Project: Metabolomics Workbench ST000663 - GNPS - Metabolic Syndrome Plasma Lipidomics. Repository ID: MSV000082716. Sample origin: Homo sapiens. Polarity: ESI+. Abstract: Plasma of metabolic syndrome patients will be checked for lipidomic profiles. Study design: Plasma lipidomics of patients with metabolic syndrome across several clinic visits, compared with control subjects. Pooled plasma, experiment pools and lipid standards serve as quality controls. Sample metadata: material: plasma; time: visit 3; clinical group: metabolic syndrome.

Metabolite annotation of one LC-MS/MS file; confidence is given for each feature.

{"Spectrum": "F1", "Precursor": 942.7512, "Z": "1+", "RtSeconds": 591, "peaks": [[201.164, 1, "C15H21+"], [203.181, 1], [269.224, 1, "C20H29+"], [285.223, 1], [311.253, 2], [337.275, 1], [339.283, 1], [595.466, 1], [597.483, 13, "C39H65O4+"], [601.516, 1, "C39H69O4+"], [621.480, 8], [623.498, 12, "C41H67O4+"], [643.459, 2, "C42H61NO4+•"], [645.479, 2], [647.510, 1], [649.508, 1], [671.494, 2, "C44H65NO4+•"], [697.516, 1, "C47H69O4+"], [907.767, 1], [925.721, 6, "C61H97O6+ loss of NH3"], [942.747, 100, "C61H100NO6+ (precursor)"]]}
-> Lipid: TG 58:11 (C61H96O6, [M+NH4]+).

{"Spectrum": "F2", "Precursor": 968.7668, "Z": "1+", "RtSeconds": 591, "peaks": [[287.235, 1, "C20H31O+"], [311.235, 1], [337.270, 2], [621.485, 2, "C41H65O4+"], [623.497, 14], [647.500, 11, "C43H67O4+"], [649.511, 3], [671.499, 3, "C45H67O4+"], [673.508, 1], [697.512, 1], [951.736, 6, "C63H99O6+ loss of NH3"], [968.762, 100, "C63H102NO6+ (precursor)"]]}
-> triacylglycerol; TG 60:12; C63H98O6; [M+NH4]+. Sum composition; the individual chains are not resolved.

{"Spectrum": "F3", "Precursor": 836.7645, "Z": "1+", "RtSeconds": 593, "peaks": [[88.113, 22], [184.071, 3], [313.275, 9], [523.470, 26, "C33H63O4+"], [545.459, 4], [549.487, 37, "C35H65O4+"], [551.499, 100, "C35H67O4+"], [563.462, 10], [575.492, 5], [577.515, 36, "C37H69O4+"], [579.530, 6, "C37H71O4+"], [605.544, 8], [607.553, 3], [819.655, 3], [819.699, 12]]}
-> The ion is C52H102NO6+. Class: Glycerolipids.

{"Spectrum": "F4", "Precursor": 909.7609, "Z": "1+", "RtSeconds": 594, "peaks": [[59.063, 6], [263.237, 1, "C18H31O+"], [317.254, 1], [337.268, 1, "C16H37N2O5+"], [369.354, 1], [548.469, 1], [595.476, 3, "C35H65NO6+•"], [597.485, 13], [599.499, 11], [636.464, 1], [808.568, 1], [814.353, 1], [824.670, 1, "C52H90NO6+ loss of C5H11N"], [824.681, 1], [849.634, 2], [873.606, 1], [877.711, 3, "C56H95NO6+•"], [892.702, 2], [892.813, 1], [894.741, 1], [909.756, 100, "C57H101N2O6+ (precursor)"]]}
-> The ion is C57H101N2O6+. This ion alone may not settle the call.

{"Spectrum": "F5", "Precursor": 992.7677, "Z": "1+", "RtSeconds": 594, "peaks": [[116.142, 2], [145.100, 1, "C11H13+"], [203.184, 2], [445.355, 1], [599.497, 1], [600.506, 2, "C39H68O4+•"], [647.501, 19, "C43H67O4+"], [671.495, 11], [673.445, 2, "C43H61O6+"], [798.667, 2], [890.607, 1], [923.666, 2], [939.607, 1], [939.632, 2], [975.738, 11, "C65H99O6+ loss of NH3"], [975.776, 1], [992.764, 100, "C65H102NO6+ (precursor)"]]}
-> Ion C65H102NO6+, likely [M+NH4]+ of C65H98O6; structure open. Class: Glycerolipids.

{"Spectrum": "F6", "Precursor": 944.7688, "Z": "1+", "RtSeconds": 601, "peaks": [[203.178, 1, "C15H23+"], [269.225, 1, "C20H29+"], [287.237, 1, "C20H31O+"], [311.236, 1, "C22H31O+"], [337.272, 2, "C21H37O3+"], [339.287, 2, "C21H39O3+"], [361.271, 1], [597.485, 1, "C39H65O4+"], [599.500, 16, "C39H67O4+"], [601.516, 1, "C39H69O4+"], [621.484, 1, "C41H65O4+"], [623.499, 19, "C41H67O4+"], [625.513, 8, "C41H69O4+"], [645.483, 3, "C43H65O4+"], [647.499, 6, "C43H67O4+"], [649.514, 2, "C43H69O4+"], [671.499, 1, "C45H67O4+"], [909.726, 1], [927.736, 8, "C61H99O6+ loss of NH3"], [941.724, 1], [944.763, 100, "C61H102NO6+ (precursor)"]]}
-> triacylglycerol; TG 58:10; C61H98O6; [M+NH4]+.

{"Spectrum": "F7", "Precursor": 914.8113, "Z": "1+", "RtSeconds": 604, "peaks": [[88.113, 4], [601.515, 4, "C39H69O4+"], [603.531, 100, "C39H71O4+"], [605.547, 5, "C39H73O4+"], [615.494, 5, "C39H67O5+"], [897.748, 19]]}
-> Ion C58H108NO6+, likely [M+NH4]+ of C58H104O6; structure open. Class: Glycerolipids.

{"Spectrum": "F8", "Precursor": 890.8134, "Z": "1+", "RtSeconds": 611, "peaks": [[88.113, 55], [575.500, 27, "C37H67O4+"], [577.516, 100, "C37H69O4+"], [579.529, 13], [591.494, 3], [603.531, 35, "C39H71O4+"], [605.546, 9, "C39H73O4+"], [617.509, 4], [873.748, 16]]}
-> The ion is C56H108NO6+. Class: Glycerolipids.
